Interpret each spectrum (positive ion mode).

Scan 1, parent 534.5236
Peak: 264.2692, Intensity: 1.000 [C18H34N+]
Peak: 534.5234, Intensity: 0.956 [C35H68NO2+ precursor]
Peak: 282.2790, Intensity: 0.150 [C18H36NO+]
Peak: 516.5123, Intensity: 0.105 [C35H66NO+ (H2O lost)]
Peak: 252.2693, Intensity: 0.098 [C17H34N+]
Peak: 504.5146, Intensity: 0.039
ID: Ion formula C35H68NO2+; adduct and structure open. (p = 1.00). It comes off at 429 s.

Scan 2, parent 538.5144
Peak: 538.5175, Intensity: 1.000 [C34H68NO3+ precursor]
Peak: 520.5091, Intensity: 0.927 [C34H66NO2+ (H2O lost)]
Peak: 282.2786, Intensity: 0.145 [C18H36NO+]
Peak: 256.2612, Intensity: 0.082
Peak: 264.2709, Intensity: 0.075 [C18H34N+]
Peak: 502.4992, Intensity: 0.062 [C34H64NO+ (2 H2O lost)]
Peak: 284.2943, Intensity: 0.040 [C18H38NO+]
Peak: 300.2900, Intensity: 0.039 [C18H38NO2+]
ID: Ion C34H68NO3+, likely [M+H]+ of C34H67NO3; structure open. (p = 1.00). It comes off at 404 s.

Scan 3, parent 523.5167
Peak: 523.5179, Intensity: 1.000 [C33H67N2O2+ precursor]
Peak: 282.2789, Intensity: 0.309 [C18H36NO+]
Peak: 268.2631, Intensity: 0.256 [C17H34NO+]
Peak: 281.2947, Intensity: 0.102 [C18H37N2+]
Peak: 296.2967, Intensity: 0.087 [C19H38NO+]
Peak: 299.3042, Intensity: 0.081 [C18H39N2O+]
Peak: 285.2886, Intensity: 0.081 [C17H37N2O+]
Peak: 267.2794, Intensity: 0.068 [C17H35N2+]
Peak: 254.2477, Intensity: 0.062 [C16H32NO+]
Peak: 295.3132, Intensity: 0.032 [C19H39N2+]
ID: Ion C33H67N2O2+, likely [M+H]+ of C33H66N2O2; structure open. (p = 0.96). It comes off at 409 s.
Possible structures for C33H66N2O2 [M+H]+ (probability): N-[(hexadecanoylamino)methyl]hexadecanamide, CCCCCCCCCCCCCCCC(=O)NCNC(=O)CCCCCCCCCCCCCCC, p=0.11; CCCCCCCCCCCCCCCC(=O)NCCNC(=O)CCCCCCCCCCCCCC (in silico), p=0.07; N-[3-(pentadecanoylamino)propyl]pentadecanamide, CCCCCCCCCCCCCCC(=O)NCCCNC(=O)CCCCCCCCCCCCCC, p=0.04; not listed, p=0.78

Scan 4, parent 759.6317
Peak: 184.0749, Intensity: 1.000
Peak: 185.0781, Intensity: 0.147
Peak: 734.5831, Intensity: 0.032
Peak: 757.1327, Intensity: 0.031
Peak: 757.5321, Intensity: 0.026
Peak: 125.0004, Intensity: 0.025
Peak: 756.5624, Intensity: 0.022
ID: Lipid SM 38:1;O2 (C43H87N2O6P, [M+H]+); chains and positions are not fixed. (p = 0.98). It comes off at 412 s.

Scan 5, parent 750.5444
Peak: 750.5436, Intensity: 1.000 [C43H77NO7P+ precursor]
Peak: 361.2754, Intensity: 0.391 [C23H37O3+]
Peak: 390.2777, Intensity: 0.250
Peak: 609.5206, Intensity: 0.198
Peak: 387.2902, Intensity: 0.045 [C25H39O3+]
Peak: 484.2842, Intensity: 0.036 [C25H43NO6P+]
Peak: 203.1813, Intensity: 0.017
Peak: 732.5331, Intensity: 0.017 [C43H75NO6P+ (H2O lost)]
Peak: 292.3009, Intensity: 0.017 [C20H38N+]
Peak: 364.2607, Intensity: 0.015
ID: Ion C43H77NO7P+, likely [M+H]+ of C43H76NO7P; structure open. (p = 0.99). It comes off at 411 s.

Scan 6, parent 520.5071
Peak: 520.5103, Intensity: 1.000 [C34H66NO2+ precursor]
Peak: 264.2688, Intensity: 0.917 [C18H34N+]
Peak: 282.2801, Intensity: 0.133 [C18H36NO+]
Peak: 502.4992, Intensity: 0.110 [C34H64NO+ (H2O lost)]
Peak: 252.2680, Intensity: 0.083 [C17H34N+]
Peak: 256.2659, Intensity: 0.022
ID: Ion formula C34H66NO2+; adduct and structure open. (p = 1.00). It comes off at 416 s.

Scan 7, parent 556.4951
Peak: 521.4567, Intensity: 1.000 [C33H61O4+ (H2O + NH3 lost)]
Peak: 339.2892, Intensity: 0.425 [C21H39O3+]
Peak: 257.2120, Intensity: 0.353 [C15H29O3+]
Peak: 556.4958, Intensity: 0.285 [C33H66NO5+ precursor]
Peak: 285.2437, Intensity: 0.234 [C17H33O3+]
Peak: 311.2583, Intensity: 0.202 [C19H35O3+]
Peak: 539.4624, Intensity: 0.099
Peak: 313.2733, Intensity: 0.038
Peak: 237.2226, Intensity: 0.028
Peak: 219.2162, Intensity: 0.025
ID: DG 30:1, C33H62O5, [M+NH4]+; diacylglycerol by its class-specific fragments. Only the total of carbons and double bonds is known. It comes off at 417 s.

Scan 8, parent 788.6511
Peak: 184.0740, Intensity: 1.000 [C5H15NO4P+]
Peak: 185.0768, Intensity: 0.543
Peak: 186.0785, Intensity: 0.290
Peak: 786.0781, Intensity: 0.134
Peak: 125.0007, Intensity: 0.068 [C2H6O4P+]
Peak: 86.0985, Intensity: 0.030
Peak: 523.3549, Intensity: 0.028
Peak: 524.3594, Intensity: 0.025
ID: [M+H]+ of PC O-37:1, C45H90NO7P (rule-based lipid annotation). Sum composition; the individual chains are not resolved. It comes off at 417 s.

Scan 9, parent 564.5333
Peak: 546.5237, Intensity: 1.000 [C36H68NO2+ (H2O lost)]
Peak: 264.2688, Intensity: 0.550 [C18H34N+]
Peak: 262.2528, Intensity: 0.224 [C18H32N+]
Peak: 564.5380, Intensity: 0.139 [C36H70NO3+ precursor]
Peak: 528.5120, Intensity: 0.102 [C36H66NO+ (2 H2O lost)]
Peak: 282.2794, Intensity: 0.069 [C18H36NO+]
Peak: 252.2699, Intensity: 0.051 [C17H34N+]
Peak: 516.5118, Intensity: 0.036
Peak: 280.2667, Intensity: 0.025
Peak: 250.2530, Intensity: 0.025
ID: Level 3: Cer 36:2;O2 | C36H69NO3 | [M+H]+. It comes off at 424 s.

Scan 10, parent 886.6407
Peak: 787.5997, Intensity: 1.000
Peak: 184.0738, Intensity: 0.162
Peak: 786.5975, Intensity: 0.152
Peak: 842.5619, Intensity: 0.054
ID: No confident match or formula. It comes off at 429 s.

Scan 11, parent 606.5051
Peak: 339.2896, Intensity: 1.000 [C21H39O3+]
Peak: 606.5083, Intensity: 0.470 [C37H68NO5+ precursor]
Peak: 571.4723, Intensity: 0.187 [C37H63O4+ (H2O + NH3 lost)]
Peak: 307.2267, Intensity: 0.127 [C19H31O3+]
Peak: 589.4797, Intensity: 0.093 [C37H65O5+ (NH3 lost)]
Peak: 233.1890, Intensity: 0.067 [C16H25O+]
Peak: 337.2753, Intensity: 0.066 [C21H37O3+]
Peak: 309.2422, Intensity: 0.032
Peak: 285.2414, Intensity: 0.025
Peak: 265.2574, Intensity: 0.020
ID: [M+NH4]+ of DG 16:3_18:1, C37H64O5 (rule-based lipid annotation). It comes off at 424 s.

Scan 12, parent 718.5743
Peak: 718.5718, Intensity: 1.000 [C40H81NO7P+ precursor]
Peak: 184.0745, Intensity: 0.382 [C5H15NO4P+]
Peak: 577.5184, Intensity: 0.120 [C37H69O4+]
Peak: 716.2653, Intensity: 0.013
Peak: 478.3292, Intensity: 0.013
Peak: 125.0008, Intensity: 0.010
ID: ether phosphatidylcholine; PC O-32:1; C40H80NO7P; [M+H]+. It comes off at 427 s.

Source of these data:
Species: Homo sapiens
Strain: Huh-7
Method: positive mode QTOF
Material: cultured liver cells
Dataset: Metabolomics Workbench ST000665 - GNPS - Nonalcoholic fatty liver disease (NAFLD) Studies
Repository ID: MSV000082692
